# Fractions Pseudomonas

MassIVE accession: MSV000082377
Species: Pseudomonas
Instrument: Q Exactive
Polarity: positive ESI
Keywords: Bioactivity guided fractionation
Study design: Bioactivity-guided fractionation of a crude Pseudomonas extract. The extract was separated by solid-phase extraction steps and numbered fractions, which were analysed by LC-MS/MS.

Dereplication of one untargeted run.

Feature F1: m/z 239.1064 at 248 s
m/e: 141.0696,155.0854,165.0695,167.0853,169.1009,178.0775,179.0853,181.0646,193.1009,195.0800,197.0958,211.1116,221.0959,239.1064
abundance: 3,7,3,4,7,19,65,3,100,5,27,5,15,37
ann: -,C12H11+,-,C13H11+,C13H13+,C14H10+•,C14H11+,-,C15H13+,C14H11O+,C14H13O+,C15H15O+,C16H13O+,C16H15O2+ (precursor)
Result: The ion is C16H15O2+.

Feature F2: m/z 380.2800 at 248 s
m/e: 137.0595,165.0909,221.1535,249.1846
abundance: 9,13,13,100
ann: C8H9O2+,C10H13O2+,C14H21O2+,C16H25O2+
Result: The ion is C22H38NO4+.

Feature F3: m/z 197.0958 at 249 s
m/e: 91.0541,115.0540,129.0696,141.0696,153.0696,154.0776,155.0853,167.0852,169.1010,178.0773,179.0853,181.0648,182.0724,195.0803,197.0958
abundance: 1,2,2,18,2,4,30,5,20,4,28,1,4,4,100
ann: C7H7+,C9H7+,C10H9+,C11H9+,C12H9+,C12H10+•,C12H11+,C13H11+,C13H13+,-,C14H11+,-,C13H10O+•,-,C14H13O+ (precursor)
Result: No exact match. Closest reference: 8-hydroxy-3-(4-oxopentyl)-3,4-dihydroisochromen-1-one, CC(=O)CCCC1Cc2cccc(O)c2C(=O)O1 ([M+H-2H2O]+ 213.0910), shifted by -15.9949 (-O). 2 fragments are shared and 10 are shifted. Ion formula C14H13O+. The link is tentative. Co-elutes with F1, which gives this ion as a fragment: possibly formed in the source.

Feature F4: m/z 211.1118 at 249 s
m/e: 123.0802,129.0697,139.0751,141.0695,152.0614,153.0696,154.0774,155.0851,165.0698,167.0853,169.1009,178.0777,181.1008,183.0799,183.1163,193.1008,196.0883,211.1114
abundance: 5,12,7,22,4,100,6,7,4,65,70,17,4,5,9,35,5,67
ann: C8H11O+,C10H9+,-,C11H9+,-,C12H9+,-,C12H11+,-,C13H11+,C13H13+,C14H10+•,C14H13+,C13H11O+,C14H15+,C15H13+,-,C15H15O+ (precursor)
Result: The ion is C15H15O+.

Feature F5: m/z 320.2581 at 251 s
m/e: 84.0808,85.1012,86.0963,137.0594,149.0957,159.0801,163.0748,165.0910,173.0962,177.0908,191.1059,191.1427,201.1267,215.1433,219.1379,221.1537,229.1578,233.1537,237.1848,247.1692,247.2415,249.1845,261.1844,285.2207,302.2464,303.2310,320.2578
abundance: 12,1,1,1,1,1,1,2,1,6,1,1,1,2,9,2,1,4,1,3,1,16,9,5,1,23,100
ann: C5H10N+,C6H13+,-,-,-,-,-,C10H13O2+,-,C11H13O2+,C12H15O2+,C13H19O+,-,-,C14H19O2+,C14H21O2+,-,C15H21O2+,C15H25O2+,C16H23O2+,-,C16H25O2+,C17H25O2+,C20H29O+,C20H32NO+,C20H31O2+,C20H34NO2+ (precursor)
Result: Ion C20H34NO2+, likely [M+H]+ of C20H33NO2; structure open.

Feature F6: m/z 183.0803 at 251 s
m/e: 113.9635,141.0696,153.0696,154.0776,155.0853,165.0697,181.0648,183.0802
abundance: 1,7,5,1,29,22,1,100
ann: -,C11H9+,C12H9+,-,C12H11+,C13H9+,-,C13H11O+ (precursor)
Result: The ion is C13H11O+.

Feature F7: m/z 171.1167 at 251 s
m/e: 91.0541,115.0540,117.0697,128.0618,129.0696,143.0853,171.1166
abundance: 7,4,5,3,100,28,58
ann: C7H7+,-,C9H9+,-,C10H9+,C11H11+,C13H15+ (precursor)
Result: The ion is C13H15+.

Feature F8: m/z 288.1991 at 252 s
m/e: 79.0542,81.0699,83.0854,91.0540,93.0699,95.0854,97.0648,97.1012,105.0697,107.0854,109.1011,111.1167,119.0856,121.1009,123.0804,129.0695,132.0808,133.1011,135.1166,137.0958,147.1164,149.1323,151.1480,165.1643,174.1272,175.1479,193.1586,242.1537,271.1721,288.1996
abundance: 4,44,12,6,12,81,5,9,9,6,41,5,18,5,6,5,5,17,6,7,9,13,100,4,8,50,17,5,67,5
ann: C6H7+,C6H9+,C6H11+,C7H7+,C7H9+,C7H11+,C6H9O+,C7H13+,C8H9+,C8H11+,C8H13+,C8H15+,C9H11+,C9H13+,C8H11O+,C10H9+,C9H10N+,C10H13+,C10H15+,C9H13O+,C11H15+,C11H17+,C11H19+,-,C12H16N+,C13H19+,C13H21O+,-,C15H27O2S+,C15H30NO2S+ (precursor)
Result: Formula only (level 4): C15H29NO2S, [M+H]+.

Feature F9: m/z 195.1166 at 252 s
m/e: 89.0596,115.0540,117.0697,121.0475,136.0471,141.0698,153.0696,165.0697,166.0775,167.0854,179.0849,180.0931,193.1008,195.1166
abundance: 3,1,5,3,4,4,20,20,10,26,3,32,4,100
ann: -,-,C9H9+,-,-,C11H9+,C12H9+,C13H9+,C13H10+•,C13H11+,C14H11+,C14H12+•,-,C15H15+ (precursor)
Result: The ion is C15H15+.

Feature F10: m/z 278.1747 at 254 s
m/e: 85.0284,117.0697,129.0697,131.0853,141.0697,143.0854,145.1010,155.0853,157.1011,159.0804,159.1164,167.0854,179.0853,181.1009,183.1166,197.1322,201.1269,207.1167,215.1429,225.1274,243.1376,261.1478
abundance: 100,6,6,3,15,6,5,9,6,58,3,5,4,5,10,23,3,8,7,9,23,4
ann: C4H5O2+,C9H9+,C10H9+,-,C11H9+,C11H11+,C11H13+,-,C12H13+,C11H11O+,-,C13H11+,-,C14H13+,C14H15+,C15H17+,-,C16H15+,C15H19O+,C16H17O+,C16H19O2+,-
Result: The ion is C16H24NO3+.

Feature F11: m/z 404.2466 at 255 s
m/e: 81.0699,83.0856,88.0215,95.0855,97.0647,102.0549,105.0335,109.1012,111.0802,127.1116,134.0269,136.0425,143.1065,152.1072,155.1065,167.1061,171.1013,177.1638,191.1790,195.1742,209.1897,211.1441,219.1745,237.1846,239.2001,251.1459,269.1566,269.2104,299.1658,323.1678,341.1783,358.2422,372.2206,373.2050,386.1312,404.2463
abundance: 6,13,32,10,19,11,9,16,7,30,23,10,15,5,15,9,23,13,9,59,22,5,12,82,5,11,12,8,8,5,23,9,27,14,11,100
ann: C6H9+,C6H11+,C3H6NS+,C7H11+,C6H9O+,C4H8NO2+,C7H5O+,C8H13+,C7H11O+,C8H15O+,C4H8NO2S+,C4H10NO2S+,C8H15O2+,C9H14NO+,C9H15O2+,C10H15O2+,C9H15O3+,C13H21+,C14H23+,C13H23O+,C14H25O+,-,C15H23O+,C15H25O2+,C15H27O2+,-,C15H25O2S+,C16H29O3+,C16H27O3S+,C18H27O3S+,C18H29O4S+,C19H36NO3S+,C19H34NO4S+,C19H33O5S+,-,C20H38NO5S+ (precursor)
Result: Ion formula probably C20H38NO5S+.

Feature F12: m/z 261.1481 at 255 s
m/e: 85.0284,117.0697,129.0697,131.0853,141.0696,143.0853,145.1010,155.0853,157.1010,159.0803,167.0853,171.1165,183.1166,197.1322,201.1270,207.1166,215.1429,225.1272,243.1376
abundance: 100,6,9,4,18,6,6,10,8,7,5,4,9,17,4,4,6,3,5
ann: C4H5O2+,C9H9+,C10H9+,-,C11H9+,C11H11+,C11H13+,C12H11+,C12H13+,C11H11O+,C13H11+,-,C14H15+,C15H17+,-,-,C15H19O+,-,C16H19O2+
Result: The ion is C16H21O3+.

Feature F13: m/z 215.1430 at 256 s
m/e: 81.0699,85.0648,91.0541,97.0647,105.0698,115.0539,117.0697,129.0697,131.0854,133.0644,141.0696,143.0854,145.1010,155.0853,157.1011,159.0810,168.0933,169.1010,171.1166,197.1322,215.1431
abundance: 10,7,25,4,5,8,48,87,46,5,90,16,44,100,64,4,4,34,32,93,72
ann: C6H9+,C5H9O+,C7H7+,-,C8H9+,C9H7+,C9H9+,C10H9+,C10H11+,C9H9O+,C11H9+,C11H11+,C11H13+,C12H11+,C12H13+,C11H11O+,-,C13H13+,C13H15+,C15H17+,C15H19O+ (precursor)
Result: The ion is C15H19O+.

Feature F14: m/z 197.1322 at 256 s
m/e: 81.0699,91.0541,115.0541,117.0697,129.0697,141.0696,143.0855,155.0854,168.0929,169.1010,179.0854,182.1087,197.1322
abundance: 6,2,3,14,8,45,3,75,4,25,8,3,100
ann: C6H9+,-,C9H7+,C9H9+,C10H9+,C11H9+,-,C12H11+,-,C13H13+,-,-,C15H17+ (precursor)
Result: The ion is C15H17+.

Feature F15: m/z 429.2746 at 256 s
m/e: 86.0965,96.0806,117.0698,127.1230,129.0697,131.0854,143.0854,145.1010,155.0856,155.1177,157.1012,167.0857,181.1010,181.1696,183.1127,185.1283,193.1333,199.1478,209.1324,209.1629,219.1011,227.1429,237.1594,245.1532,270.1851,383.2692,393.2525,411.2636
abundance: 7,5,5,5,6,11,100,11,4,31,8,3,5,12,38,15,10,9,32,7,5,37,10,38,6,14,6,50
ann: C5H12N+,C6H10N+,C9H9+,C7H15N2+,C10H9+,C10H11+,C11H11+,C11H13+,-,C8H15N2O+,C12H13+,-,C14H13+,C11H21N2+,C9H15N2O2+,C9H17N2O2+,C11H17N2O+,C15H19+,C16H17+,-,C13H15O3+,C16H19O+,C13H21N2O2+,C16H21O2+,C18H24NO+,C24H35N2O2+,C25H33N2O2+,C25H35N2O3+
Result: The ion is C25H37N2O4+.

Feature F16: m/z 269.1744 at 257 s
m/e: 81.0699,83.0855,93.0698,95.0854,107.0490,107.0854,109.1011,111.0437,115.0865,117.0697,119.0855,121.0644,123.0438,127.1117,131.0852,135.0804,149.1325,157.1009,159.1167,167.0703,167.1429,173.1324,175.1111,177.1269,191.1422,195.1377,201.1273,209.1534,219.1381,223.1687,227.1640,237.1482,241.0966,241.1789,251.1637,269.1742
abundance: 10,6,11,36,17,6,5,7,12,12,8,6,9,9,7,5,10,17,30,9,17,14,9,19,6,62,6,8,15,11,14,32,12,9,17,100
ann: C6H9+,C6H11+,C7H9+,C7H11+,C7H7O+,C8H11+,C8H13+,C6H7O2+,-,C9H9+,C9H11+,C8H9O+,C7H7O2+,C8H15O+,C10H11+,C9H11O+,C11H17+,C12H13+,C12H15+,C9H11O3+,C11H19O+,C13H17+,C12H15O+,C12H17O+,C13H19O+,C12H19O2+,C14H17O+,C13H21O2+,C14H19O2+,C14H23O2+,C13H23O3+,C14H21O3+,-,C14H25O3+,C15H23O3+,C15H25O4+ (precursor)
Result: The ion is C15H25O4+.

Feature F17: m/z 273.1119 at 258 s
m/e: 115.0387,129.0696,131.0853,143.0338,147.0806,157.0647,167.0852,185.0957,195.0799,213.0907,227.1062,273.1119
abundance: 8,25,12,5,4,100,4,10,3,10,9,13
ann: C5H7O3+,C10H9+,C10H11+,C6H7O4+,-,C11H9O+,C13H11+,C13H13O+,-,C14H13O2+,C15H15O2+,C16H17O4+ (precursor)
Result: The ion is C16H17O4+.

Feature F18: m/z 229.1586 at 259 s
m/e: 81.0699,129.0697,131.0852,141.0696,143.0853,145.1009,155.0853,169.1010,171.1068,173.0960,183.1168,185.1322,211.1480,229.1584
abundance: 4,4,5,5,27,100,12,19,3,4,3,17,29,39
ann: -,-,C10H11+,C11H9+,C11H11+,C11H13+,C12H11+,C13H13+,-,-,-,C14H17+,C16H19+,C16H21O+ (precursor)
Result: The ion is C16H21O+.
